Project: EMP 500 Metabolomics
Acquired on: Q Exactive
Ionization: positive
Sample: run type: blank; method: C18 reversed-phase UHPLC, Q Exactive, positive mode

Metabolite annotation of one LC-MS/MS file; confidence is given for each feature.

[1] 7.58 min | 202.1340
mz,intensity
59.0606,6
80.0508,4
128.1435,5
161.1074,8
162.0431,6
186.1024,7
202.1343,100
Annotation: The ion is C12H16N3+.
Assigned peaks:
59.0606 = C2H7N2+ (C10H9N lost)
161.1074 = C10H13N2+ (C2H3N lost)
186.1024 = C11H12N3+ (CH4 lost)
202.1343 = precursor

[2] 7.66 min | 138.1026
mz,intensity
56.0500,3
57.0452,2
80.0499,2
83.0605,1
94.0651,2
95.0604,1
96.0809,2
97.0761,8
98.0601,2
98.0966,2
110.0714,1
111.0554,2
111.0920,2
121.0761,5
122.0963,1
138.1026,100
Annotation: The ion is C7H12N3+.
Assigned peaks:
56.0500 = C3H6N+ (C4H6N2 lost)
57.0452 = C2H5N2+ (C5H7N lost)
80.0499 = C5H6N+ (C2H6N2 lost)
83.0605 = C4H7N2+ (C3H5N lost)
94.0651 = C6H8N+ (CH4N2 lost)
95.0604 = C5H7N2+ (C2H5N lost)
96.0809 = C6H10N+ (CH2N2 lost)
97.0761 = C5H9N2+ (C2H3N lost)
98.0966 = C6H12N+ (CN2 lost)
110.0714 = C5H8N3+ (C2H4 lost)
111.0920 = C6H11N2+ (HCN lost)
121.0761 = C7H9N2+ (NH3 lost)
138.1026 = precursor

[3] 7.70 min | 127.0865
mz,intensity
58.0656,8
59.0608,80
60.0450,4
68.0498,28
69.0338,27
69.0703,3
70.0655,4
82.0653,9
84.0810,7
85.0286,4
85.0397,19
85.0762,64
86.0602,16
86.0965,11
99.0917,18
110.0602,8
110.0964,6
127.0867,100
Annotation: C6H11N2O+; most likely C6H10N2O as [M+H]+. No structure assigned.
Assigned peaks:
58.0656 = C3H8N+ (C3H3NO lost)
59.0608 = C2H7N2+ (C4H4O lost)
60.0450 = C2H6NO+ (C4H5N lost)
68.0498 = C4H6N+ (C2H5NO lost)
69.0338 = C4H5O+ (C2H6N2 lost)
69.0703 = C5H9+ (CH2N2O lost)
70.0655 = C4H8N+ (C2H3NO lost)
82.0653 = C5H8N+ (CH3NO lost)
84.0810 = C5H10N+ (HNCO lost)
85.0397 = C3H5N2O+ (C3H6 lost)
85.0762 = C4H9N2+ (C2H2O lost)
86.0602 = C4H8NO+ (C2H3N lost)
99.0917 = C5H11N2+ (CO lost)
110.0602 = C6H8NO+ (NH3 lost)
127.0867 = precursor
Candidates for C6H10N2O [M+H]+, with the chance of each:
2,4-dimethyl-4,5-dihydro-1H-pyrimidin-6-one, CC1=NC(C)CC(=O)N1: 0.45
2-methyl-1,4,5,6-tetrahydro-1,3-diazepin-7-one, CC1=NCCCC(=O)N1: 0.06
not listed: 0.49

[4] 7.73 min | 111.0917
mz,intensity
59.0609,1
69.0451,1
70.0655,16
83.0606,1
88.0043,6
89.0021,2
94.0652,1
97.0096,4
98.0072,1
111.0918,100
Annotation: The ion is C6H11N2+.
Assigned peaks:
59.0609 = C2H7N2+ (C4H4 lost)
69.0451 = C3H5N2+ (C3H6 lost)
70.0655 = C4H8N+ (C2H3N lost)
83.0606 = C4H7N2+ (C2H4 lost)
94.0652 = C6H8N+ (NH3 lost)
111.0918 = precursor

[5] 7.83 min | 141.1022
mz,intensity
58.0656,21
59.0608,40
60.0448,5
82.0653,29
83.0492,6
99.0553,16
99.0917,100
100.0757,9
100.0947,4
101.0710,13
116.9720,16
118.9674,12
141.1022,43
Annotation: The ion is C7H13N2O+.
Assigned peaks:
58.0656 = C3H8N+ (C4H5NO lost)
59.0608 = C2H7N2+ (C5H6O lost)
60.0448 = C2H6NO+ (C5H7N lost)
82.0653 = C5H8N+ (C2H5NO lost)
83.0492 = C5H7O+ (C2H6N2 lost)
99.0553 = C4H7N2O+ (C3H6 lost)
99.0917 = C5H11N2+ (C2H2O lost)
100.0757 = C5H10NO+ (C2H3N lost)
101.0710 = C4H9N2O+ (C3H4 lost)
141.1022 = precursor

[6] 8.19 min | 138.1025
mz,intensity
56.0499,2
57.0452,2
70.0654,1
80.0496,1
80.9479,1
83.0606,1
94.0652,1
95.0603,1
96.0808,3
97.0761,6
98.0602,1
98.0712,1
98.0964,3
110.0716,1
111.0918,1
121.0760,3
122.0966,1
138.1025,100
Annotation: The ion is C7H12N3+.
Assigned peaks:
56.0499 = C3H6N+ (C4H6N2 lost)
57.0452 = C2H5N2+ (C5H7N lost)
70.0654 = C4H8N+ (C3H4N2 lost)
80.0496 = C5H6N+ (C2H6N2 lost)
83.0606 = C4H7N2+ (C3H5N lost)
94.0652 = C6H8N+ (CH4N2 lost)
95.0603 = C5H7N2+ (C2H5N lost)
96.0808 = C6H10N+ (CH2N2 lost)
97.0761 = C5H9N2+ (C2H3N lost)
98.0712 = C4H8N3+ (C3H4 lost)
98.0964 = C6H12N+ (CN2 lost)
110.0716 = C5H8N3+ (C2H4 lost)
111.0918 = C6H11N2+ (HCN lost)
121.0760 = C7H9N2+ (NH3 lost)
138.1025 = precursor

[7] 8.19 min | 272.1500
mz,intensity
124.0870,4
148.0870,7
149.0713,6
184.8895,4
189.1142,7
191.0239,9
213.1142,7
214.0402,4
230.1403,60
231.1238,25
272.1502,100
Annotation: The ion is C14H18N5O+. This ion alone may not settle the call.
Assigned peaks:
124.0870 = C6H10N3+ (C8H8N2O lost)
148.0870 = C8H10N3+ (C6H8N2O lost)
149.0713 = C8H9N2O+ (C6H9N3 lost)
189.1142 = C10H13N4+ (C4H5NO lost)
213.1142 = C12H13N4+ (C2H5NO lost)
230.1403 = C12H16N5+ (C2H2O lost)
231.1238 = C12H15N4O+ (C2H3N lost)
272.1502 = precursor

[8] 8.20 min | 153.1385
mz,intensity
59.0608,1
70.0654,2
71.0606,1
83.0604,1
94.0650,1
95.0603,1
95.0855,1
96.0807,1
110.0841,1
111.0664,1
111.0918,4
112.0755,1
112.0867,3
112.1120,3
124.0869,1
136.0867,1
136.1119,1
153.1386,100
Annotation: The ion is C9H17N2+.
Assigned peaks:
59.0608 = C2H7N2+ (C7H10 lost)
70.0654 = C4H8N+ (C5H9N lost)
71.0606 = C3H7N2+ (C6H10 lost)
83.0604 = C4H7N2+ (C5H10 lost)
94.0650 = C6H8N+ (C3H9N lost)
95.0603 = C5H7N2+ (C4H10 lost)
95.0855 = C7H11+ (C2H6N2 lost)
96.0807 = C6H10N+ (C3H7N lost)
111.0918 = C6H11N2+ (C3H6 lost)
112.1120 = C7H14N+ (C2H3N lost)
136.1119 = C9H14N+ (NH3 lost)
153.1386 = precursor

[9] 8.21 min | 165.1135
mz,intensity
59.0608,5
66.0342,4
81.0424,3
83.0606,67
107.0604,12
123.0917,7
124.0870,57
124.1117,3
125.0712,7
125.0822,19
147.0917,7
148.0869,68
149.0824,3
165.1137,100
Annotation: The ion is C8H13N4+.
Assigned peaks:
59.0608 = C2H7N2+ (C6H6N2 lost)
66.0342 = C4H4N+ (C4H9N3 lost)
83.0606 = C4H7N2+ (C4H6N2 lost)
107.0604 = C6H7N2+ (C2H6N2 lost)
123.0917 = C7H11N2+ (CH2N2 lost)
124.0870 = C6H10N3+ (C2H3N lost)
125.0822 = C5H9N4+ (C3H4 lost)
148.0869 = C8H10N3+ (NH3 lost)
149.0824 = C7H9N4+ (CH4 lost)
165.1137 = precursor

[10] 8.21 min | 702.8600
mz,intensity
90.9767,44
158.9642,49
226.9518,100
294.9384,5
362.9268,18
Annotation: Unknown.

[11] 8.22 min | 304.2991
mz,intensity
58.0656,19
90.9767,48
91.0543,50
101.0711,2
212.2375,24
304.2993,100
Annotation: [M]+ of C21H38N: Benzododecinium, CCCCCCCCCCCC[N+](C)(C)Cc1ccccc1, or an isomer much like it.
Assigned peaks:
58.0656 = C3H8N+
91.0543 = C7H7+
212.2375 = C14H30N+ (C7H8 lost)
304.2993 = precursor
Candidates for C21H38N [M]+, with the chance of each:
Benzododecinium, CCCCCCCCCCCC[N+](C)(C)Cc1ccccc1: 0.46
not listed: 0.54

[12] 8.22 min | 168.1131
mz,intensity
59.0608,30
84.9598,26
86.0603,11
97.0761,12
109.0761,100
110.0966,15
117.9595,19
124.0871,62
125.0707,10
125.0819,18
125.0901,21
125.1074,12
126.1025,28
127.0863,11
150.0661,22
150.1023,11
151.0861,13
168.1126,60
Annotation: C8H14N3O+; most likely C8H13N3O as [M+H]+. No structure assigned.
Assigned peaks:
59.0608 = C2H7N2+ (C6H7NO lost)
86.0603 = C4H8NO+ (C4H6N2 lost)
97.0761 = C5H9N2+ (C3H5NO lost)
109.0761 = C6H9N2+ (C2H5NO lost)
110.0966 = C7H12N+ (CH2N2O lost)
124.0871 = C6H10N3+ (C2H4O lost)
125.0707 = C6H9N2O+ (C2H5N lost)
125.1074 = C7H13N2+ (HNCO lost)
126.1025 = C6H12N3+ (C2H2O lost)
127.0863 = C6H11N2O+ (C2H3N lost)
150.1023 = C8H12N3+ (H2O lost)
151.0861 = C8H11N2O+ (NH3 lost)
168.1126 = precursor
